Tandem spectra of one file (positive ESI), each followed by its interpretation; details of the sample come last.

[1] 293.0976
88.0394: 24 [C3H6NO2+]; 114.0557: 28 [C5H8NO2+]; 132.0648: 376 [C5H10NO3+]; 133.0693: 15; 160.0602: 999 [C6H10NO4+ (piece *CCN(CC(=O)O)CC(=O)O)]; 161.0633: 80; 247.0911: 44 [C9H15N2O6+]; 293.0973: 284 [C10H17N2O8+ precursor]
What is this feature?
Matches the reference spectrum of EDTA. Formula C10H16N2O8, ion [M+H]+, structure O=C(O)CN(CCN(CC(=O)O)CC(=O)O)CC(=O)O. Eluted at 0.3 min.

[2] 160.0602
86.0581: 35; 88.0394: 141 [C3H6NO2+]; 101.0447: 17; 102.0555: 20; 104.0680: 50; 114.0551: 230 [C5H8NO2+]; 115.0579: 58; 129.0300: 22; 132.0649: 999 [C5H10NO3+]; 134.0729: 23; 143.9862: 13; 160.0606: 786 [C6H10NO4+ precursor]
What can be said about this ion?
Ion formula C6H10NO4+; adduct and structure open. Possibly formed in the source. Eluted at 0.3 min.

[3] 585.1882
132.0643: 32; 160.0599: 219 [C6H10NO4+]; 161.0643: 22; 247.0941: 13; 293.0978: 999; 294.1007: 111; 295.0983: 23
Annotation?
Ion formula C20H33N4O16+; adduct and structure open. Class: Carboxylic acids and derivatives. Eluted at 0.3 min.

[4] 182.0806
91.0540: 21 [C7H7+]; 95.0483: 24 [C6H7O+]; 118.0601: 19; 119.0492: 182 [C8H7O+]; 121.0618: 13; 123.0192: 15; 123.0425: 293 [C7H7O2+]; 124.0471: 21; 124.8970: 15; 136.0756: 999 [C8H10NO+]; 137.0753: 37; 147.0424: 143 [C9H7O2+]; 148.0537: 17; 153.0091: 25; 165.0113: 20; 165.0547: 750 [C9H9O3+]; 166.0558: 49; 182.0797: 258 [C9H12NO3+ precursor]
Identity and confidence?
Tyrosine, C9H11NO3, [M+H]+, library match (level 2). SMILES NC(Cc1ccc(O)cc1)C(=O)O. Class: Organic acids and derivatives / Carboxylic acids and derivatives. Eluted at 0.4 min.

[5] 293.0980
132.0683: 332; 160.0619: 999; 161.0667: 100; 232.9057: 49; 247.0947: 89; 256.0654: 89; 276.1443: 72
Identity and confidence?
EDTA, O=C(O)CN(CCN(CC(=O)O)CC(=O)O)CC(=O)O; C10H16N2O8, [M+H]+. No standard was run. Class: Carboxylic acids and derivatives. Eluted at 1.0 min.
Structure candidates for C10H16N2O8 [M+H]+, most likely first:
EDTA, O=C(O)CN(CCN(CC(=O)O)CC(=O)O)CC(=O)O (0.93)
none of these (0.07)

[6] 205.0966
115.0568: 17; 118.0651: 20 [C8H8N+]; 132.0778: 25; 142.0629: 17; 143.0712: 34; 144.0795: 57 [C10H10N+]; 146.0594: 208 [C9H8NO+]; 147.0619: 21; 152.9633: 14; 159.0912: 74 [C10H11N2+]; 160.0759: 18; 160.0926: 14; 170.0592: 37 [C11H8NO+]; 188.0703: 999 [C11H10NO2+]; 189.0733: 147; 205.0977: 129 [C11H13N2O2+ precursor]
What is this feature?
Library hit: Tryptophan; C11H12N2O2; [M+H]+; NC(Cc1c[nH]c2ccccc12)C(=O)O. Alternative with the same formula: O=C(O)CNCc1c[nH]c2ccccc12. Eluted at 1.3 min.

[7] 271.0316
92.0493: 25 [C6H6N+ (piece *c1ccc(N)cc1)]; 108.0439: 103 [C6H6NO+]; 116.0274: 42 [C3H6N3S+]; 156.0110: 999 [C6H6NO2S+ (piece *S(=O)(=O)c1ccc(N)cc1)]; 157.0136: 85; 158.0093: 28 [C6H8NS2+]; 177.9737: 11; 271.0323: 406 [C9H11N4O2S2+ precursor]
What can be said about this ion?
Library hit: sulfamethizole; C9H10N4O2S2; [M+H]+; Cc1nnc(NS(=O)(=O)c2ccc(N)cc2)s1. Class: Benzenoids / Benzene and substituted derivatives. Eluted at 2.5 min.

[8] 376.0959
80.9483: 57; 149.0716: 748 [C8H9N2O+]; 150.0555: 47 [C8H8NO2+]; 166.0514: 30 [C5H12NO3S+]; 167.0563: 33; 179.0265: 184 [C8H7N2OS+]; 180.0663: 88; 181.0431: 58; 181.0730: 169; 192.0108: 54; 195.1019: 49; 196.0606: 61 [C9H10NO4+]; 198.0744: 169 [C9H12NO4+]; 199.0815: 91; 227.8619: 36; 228.0338: 999; 229.0381: 50; 230.0223: 76; 239.1040: 38; 340.9800: 36; 358.0783: 36; 374.1363: 63
Best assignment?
[M+H]+ of C17H17N3O5S; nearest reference COc1ccc2[nH]c(S(=O)Cc3ncc(C(=O)O)c(OC)c3C)nc2c1, or a close isomer. Eluted at 2.6 min.

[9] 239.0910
105.0700: 25; 119.0857: 25; 147.0762: 50; 154.0318: 16; 156.8906: 27; 156.9115: 20; 161.0652: 16; 163.0750: 23; 165.0540: 100 [C9H9O3+]; 175.0737: 72 [C11H11O2+]; 178.0608: 19; 179.0699: 999 [C10H11O3+]; 180.0745: 162; 181.0859: 18; 183.9889: 13; 193.0860: 910 [C11H13O3+]; 194.0648: 19; 194.0900: 138; 203.1709: 26; 221.0808: 192 [C12H13O4+]; 222.0875: 79; 239.0917: 888 [C12H15O5+ precursor]
Identity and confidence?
Ion C12H15O5+, likely [M+H]+ of C12H14O5; structure open. Eluted at 2.7 min.
Structure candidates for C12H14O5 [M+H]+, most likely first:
3-carboxy-4-methyl-5-propylene-2-furanpropanoic acid, CC=Cc1oc(CCC(=O)O)c(C(=O)O)c1C (0.35)
3,4-dimethyl-5-carboxyethyl-2-furanacrylic acid, Cc1c(C=CC(=O)O)oc(CCC(=O)O)c1C (0.14)
CC1=CC(=O)C(CC(=O)O)(CC(=O)O)C(C)=C1 (0.04)
CC1=CC=C(C)C(CC(=O)O)(CC(=O)O)C1=O (0.03)
none of these (0.44)

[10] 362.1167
120.0799: 41 [C8H10N+]; 134.0455: 8 [C4H8NO4+]; 136.0723: 8; 137.0789: 7; 149.0709: 94 [C8H9N2O+]; 150.0914: 156 [C9H12NO+]; 151.0982: 49; 166.0858: 31 [C9H12NO2+]; 167.0270: 14; 167.0877: 10; 168.1019: 174 [C9H14NO2+]; 169.1070: 7; 195.0224: 84; 196.0238: 6; 214.0535: 104 [C9H12NO3S+]; 215.0549: 5; 268.1104: 6; 283.1293: 25; 298.1551: 135 [C17H20N3O2+]; 299.1595: 22; 362.1173: 999 [C17H20N3O4S+ precursor]
Best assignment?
C17H19N3O4S, [M+H]+: Omeprazole sulfone or an isomer (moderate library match). COc1ccc2[nH]c(S(=O)(=O)Cc3ncc(C)c(OC)c3C)nc2c1. Eluted at 3.0 min.

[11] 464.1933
132.9879: 33; 137.0617: 44; 188.0486: 41; 203.0685: 389 [C12H11O3+]; 204.0698: 44; 217.1237: 64; 227.0705: 70 [C14H11O3+]; 231.0779: 37; 240.9677: 37; 251.1186: 36; 253.9083: 57; 287.1248: 69 [C17H19O4+]; 287.7632: 47; 288.1592: 999 [C17H22NO3+]; 289.1602: 169; 290.1651: 36; 320.1280: 57 [C20H18NO3+]; 328.1306: 38; 337.8446: 38; 377.9599: 35; 392.6812: 44; 464.1900: 584 [C23H30NO9+ precursor]
What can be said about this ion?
Ion C23H30NO9+, likely [M+H]+ of C23H29NO9; structure open. Class: Organooxygen compounds. Eluted at 3.0 min.
Structure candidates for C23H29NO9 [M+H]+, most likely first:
COc1cc(C=CC=CC(=O)N2CCCCC2)ccc1OC1OC(C(=O)O)C(O)C(O)C1O (in silico) (0.20)
none of these (0.80)

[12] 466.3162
95.0826: 115; 159.1164: 81 [C12H15+]; 174.1357: 55; 199.1496: 93; 213.1640: 63 [C16H21+]; 225.1628: 91 [C17H21+]; 227.1384: 91; 241.0885: 52; 285.0658: 55; 294.2248: 51; 308.2267: 59; 316.1920: 52; 319.2498: 184; 337.2515: 416 [C24H33O+]; 338.2600: 82; 412.2840: 999 [C26H38NO3+]; 413.2872: 263; 414.3013: 125; 430.2491: 52; 430.2943: 494 [C26H40NO4+]; 431.2924: 224; 448.3091: 109
What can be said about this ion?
Tentative: glycocholic acid (C26H43NO6, [M+H]+), CC(CCC(=O)NCC(=O)O)C1CCC2C3C(O)CC4CC(O)CCC4(C)C3CC(O)C12C, or a close isomer. (Steroids and steroid derivatives). Eluted at 3.4 min.

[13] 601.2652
225.0953: 24; 227.1164: 19; 240.1236: 20; 246.9823: 15; 271.1396: 27; 272.1465: 20; 285.1251: 69; 286.1289: 22; 299.1380: 999 [C17H19N2O3+]; 300.1426: 233; 301.1271: 34; 301.1516: 39; 302.1234: 26; 303.1347: 278; 304.1343: 60 [C20H18NO2+]; 397.0965: 15; 499.1275: 15; 514.1292: 18; 517.1179: 16; 517.1530: 17; 563.1431: 16; 601.2670: 46 [C33H37N4O7+ precursor]
What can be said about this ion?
Ion formula C33H37N4O7+; adduct and structure open. Class: Tetrapyrroles and derivatives. Eluted at 3.6 min.

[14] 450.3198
159.1160: 47 [C12H15+]; 175.1124: 43 [C12H15O+]; 201.1654: 76; 211.1501: 48; 212.1238: 52; 213.1627: 61 [C16H21+]; 215.1766: 53 [C16H23+]; 259.9010: 49; 284.2177: 48; 322.2556: 44 [C16H36NO5+]; 332.2208: 61 [C20H30NO3+]; 339.2685: 299 [C24H35O+]; 340.2719: 78; 341.2687: 46 [C20H37O4+]; 366.9710: 49; 393.1387: 44; 414.3004: 999 [C26H40NO3+]; 415.3055: 204; 416.3127: 130; 427.1775: 44; 432.3098: 218 [C26H42NO4+]; 433.3129: 77
What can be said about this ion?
Glycoursodeoxycholic acid, CC(CCC(=O)NCC(=O)O)C1CCC2C3C(O)CC4CC(O)CCC4(C)C3CCC12C or a close isomer (C26H43NO5, [M+H]+). Class: Steroids and steroid derivatives. Eluted at 3.7 min.

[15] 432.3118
121.0968: 99; 146.9997: 74; 150.1342: 70; 163.1476: 99 [C12H19+]; 201.1663: 116; 203.1446: 68; 229.1537: 72; 238.1400: 80; 239.1803: 95 [C18H23+]; 253.0921: 83; 291.1973: 76; 293.2273: 70; 296.2104: 72; 319.2093: 93; 321.2540: 214 [C24H33+]; 323.2597: 68; 339.2714: 254; 340.2656: 167 [C23H34NO+]; 350.8756: 93; 362.8912: 80; 414.2984: 999 [C26H40NO3+]; 415.3050: 362
Annotation?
Ion formula C26H42NO4+; adduct and structure open. Eluted at 3.7 min.

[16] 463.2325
131.0361: 40; 141.0187: 291 [C6H5O4+]; 142.0226: 46; 149.0605: 21; 159.0283: 54 [C6H7O5+]; 165.0905: 47 [C10H13O2+]; 191.1065: 410 [C12H15O2+]; 192.1085: 49; 205.1220: 433 [C13H17O2+]; 206.1268: 63; 217.1219: 125 [C14H17O2+]; 231.1369: 37; 245.1561: 81; 285.1872: 32; 287.2005: 999 [C19H27O2+]; 288.2042: 133; 289.2066: 26; 339.1674: 21; 367.1418: 66; 381.1613: 28; 445.2200: 30; 463.2339: 358 [C25H35O8+ precursor]
Annotation?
Ion formula C25H35O8+; adduct and structure open. Eluted at 3.8 min.

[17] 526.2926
123.1152: 97 [C9H15+]; 142.0282: 75; 155.0117: 90; 162.1285: 88 [C11H16N+]; 183.1003: 71 [C10H15O3+]; 209.7614: 86; 257.0085: 73; 276.9821: 105; 354.2780: 97; 362.6550: 88; 383.8874: 95; 385.2750: 999 [C25H37O3+]; 386.2871: 243; 394.9978: 95; 460.8446: 77; 481.2333: 391 [C25H38O7P+]; 482.2427: 105; 508.2833: 316 [C27H43NO6P+]; 509.2857: 146; 518.1287: 77; 524.2814: 153; 526.2892: 730 [C27H45NO7P+ precursor]
What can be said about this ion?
LPE 22:6, C27H44NO7P, [M+H]+; lysophosphatidylethanolamine by its class-specific fragments. Eluted at 4.2 min.

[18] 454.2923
142.0327: 82; 155.0118: 64; 185.0061: 80; 198.0473: 75; 216.0677: 148; 282.2849: 116; 300.9080: 71; 310.3217: 68; 313.2718: 999 [C19H37O3+]; 314.2793: 248; 315.0218: 121; 333.7894: 59; 375.8581: 91; 393.2335: 84; 395.0017: 68; 410.9200: 68; 415.2726: 64; 436.2854: 68; 438.2759: 61; 448.7292: 75; 448.9863: 80; 454.2906: 300 [C21H45NO7P+ precursor]
What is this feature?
Level 3: LPE 16:0 | C21H44NO7P | [M+H]+. Branching and the place of the chain on the backbone are not determined. Eluted at 4.3 min.

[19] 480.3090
135.1198: 28; 161.1303: 31; 165.1639: 31; 198.0520: 29; 208.2036: 30; 216.0154: 26; 216.0613: 42 [C5H15NO6P+]; 272.9585: 49; 297.1269: 28; 308.2952: 99 [C20H38NO+]; 339.2487: 58 [C20H35O4+]; 339.2888: 999 [C21H39O3+]; 340.2930: 211; 391.8415: 26; 394.6733: 30; 419.2573: 113 [C21H40O6P+]; 433.8137: 32; 462.2967: 161 [C23H45NO6P+]; 463.3170: 48; 464.3024: 32; 476.2327: 26; 480.3074: 366 [C23H47NO7P+ precursor]
Best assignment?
LPE 18:1, C23H46NO7P, [M+H]+; lysophosphatidylethanolamine by its class-specific fragments. Double-bond position and branching are not determined. Eluted at 4.4 min.

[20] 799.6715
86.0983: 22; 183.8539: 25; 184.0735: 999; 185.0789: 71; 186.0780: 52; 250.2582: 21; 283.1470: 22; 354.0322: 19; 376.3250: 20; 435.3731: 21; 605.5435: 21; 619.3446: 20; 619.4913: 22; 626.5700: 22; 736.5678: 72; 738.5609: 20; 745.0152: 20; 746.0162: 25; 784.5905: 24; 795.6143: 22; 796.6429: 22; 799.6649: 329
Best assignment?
Level 3: SM 41:2;O2 | C46H91N2O6P | [M+H]+. Eluted at 5.3 min.

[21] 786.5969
184.0727: 999 [C5H15NO4P+]; 185.0747: 51; 617.4863: 16; 618.4739: 10; 723.4899: 10; 724.4870: 12; 782.5662: 20; 783.5713: 18; 784.5793: 24; 786.6020: 64 [C44H85NO8P+ precursor]
What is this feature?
[M+H]+ of PC 36:2, C44H84NO8P (rule-based lipid annotation). Eluted at 5.7 min.

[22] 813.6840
146.9822: 12; 184.0728: 999 [C5H15NO4P+]; 185.0767: 71; 186.0785: 13; 627.5399: 11; 809.6537: 14; 810.6007: 80; 811.6039: 47; 811.6680: 19; 813.6866: 180 [C47H94N2O6P+ precursor]
Which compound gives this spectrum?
sphingomyelin; SM 42:2;O2; C47H93N2O6P; [M+H]+. Sum composition; the individual chains are not resolved. Eluted at 5.8 min.

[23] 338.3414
81.0692: 49 [C6H9+]; 83.0869: 33 [C6H11+]; 95.0843: 47 [C7H11+]; 97.1011: 63 [C7H13+]; 100.0759: 34 [C5H10NO+]; 109.0988: 34; 111.1157: 61 [C8H15+]; 114.0916: 37 [C6H12NO+]; 121.0995: 42 [C9H13+]; 123.1167: 42 [C9H15+]; 125.1309: 37 [C9H17+]; 128.1059: 62 [C7H14NO+]; 149.1342: 35; 156.1383: 44 [C9H18NO+]; 170.1519: 38 [C10H20NO+]; 212.1998: 56 [C13H26NO+]; 282.2739: 32; 303.3055: 146 [C22H39+]; 304.3079: 33; 321.3134: 261 [C22H41O+]; 322.3169: 57; 338.3422: 999 [C22H44NO+ precursor]
Identity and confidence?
Ion C22H44NO+, likely [M+H]+ of C22H43NO; structure open. Class: Fatty Acyls. Eluted at 5.9 min.

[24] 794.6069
86.0949: 31; 149.1300: 40; 153.0875: 28; 184.0735: 999; 185.0808: 56 [C9H13O4+]; 308.9672: 46; 309.1505: 32; 332.8342: 35; 437.1962: 26; 456.9957: 29; 480.7350: 26; 482.9661: 28; 491.1314: 33; 568.4028: 31; 612.5718: 28; 661.4562: 30; 679.4408: 45; 736.5698: 43; 774.6655: 27; 790.6317: 70; 791.6320: 51; 794.6012: 55 [C46H85NO7P+ precursor]
What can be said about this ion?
ether phosphatidylcholine; PC O-38:5; C46H84NO7P; [M+H]+. Sum composition; the individual chains are not resolved. Eluted at 6.1 min.

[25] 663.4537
132.9611: 56; 284.8055: 88; 302.8870: 74; 327.0738: 86 [C18H16O4P+]; 384.1448: 95; 439.2066: 242; 447.3435: 56; 489.0348: 72; 495.2643: 354 [C30H40O4P+]; 496.2672: 135; 551.3255: 520 [C34H48O4P+]; 552.3306: 375; 559.8825: 63; 607.3919: 754 [C38H56O4P+]; 607.4653: 56; 608.4012: 303; 610.3843: 61; 625.4226: 81; 639.5143: 56; 661.4448: 63; 661.4924: 63; 663.4570: 999 [C42H64O4P+ precursor]
Identity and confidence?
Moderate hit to Tris(2,4-di-tert-butylphenyl)phosphate, CC(C)(C)c1ccc(OP(=O)(Oc2ccc(C(C)(C)C)cc2C(C)(C)C)Oc2ccc(C(C)(C)C)cc2C(C)(C)C)c(C(C)(C)C)c1; C42H63O4P as [M+H]+. The formula is firmer than the structure. Eluted at 6.2 min.

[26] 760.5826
90.9759: 49; 101.0718: 40; 124.9983: 58 [C2H6O4P+]; 138.9007: 41; 175.0343: 41 [C3H12O6P+]; 184.0723: 999 [C5H15NO4P+]; 216.9181: 79; 217.9233: 41; 226.9503: 63; 272.8654: 32; 290.0141: 43; 295.0027: 35; 310.8307: 33; 373.2129: 46; 404.7177: 33; 420.8702: 49; 430.7458: 32; 430.9324: 35; 545.7341: 39; 557.8656: 35; 622.6688: 35; 760.5854: 353
Best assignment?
Lipid: PC 34:1 (C42H82NO8P, [M+H]+). Eluted at 7.4 min.

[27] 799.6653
125.0003: 126 [C2H6O4P+]; 156.9999: 66; 184.0744: 999; 184.8893: 116; 185.0747: 51; 198.8644: 44; 216.9212: 49; 226.9521: 163; 252.8801: 99; 254.8911: 50; 280.2635: 40 [C18H34NO+]; 286.8634: 41; 291.9604: 41; 303.8006: 47; 438.9538: 41; 612.5397: 57; 661.1955: 43; 663.7653: 41; 710.9486: 43; 736.5817: 54; 795.6395: 109; 799.6660: 139 [C46H92N2O6P+ precursor]
What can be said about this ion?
sphingomyelin; SM 41:2;O2; C46H91N2O6P; [M+H]+. Eluted at 7.5 min.

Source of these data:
Species: Homo sapiens
MS platform: maXis
Project: DrugMetabolism
Repository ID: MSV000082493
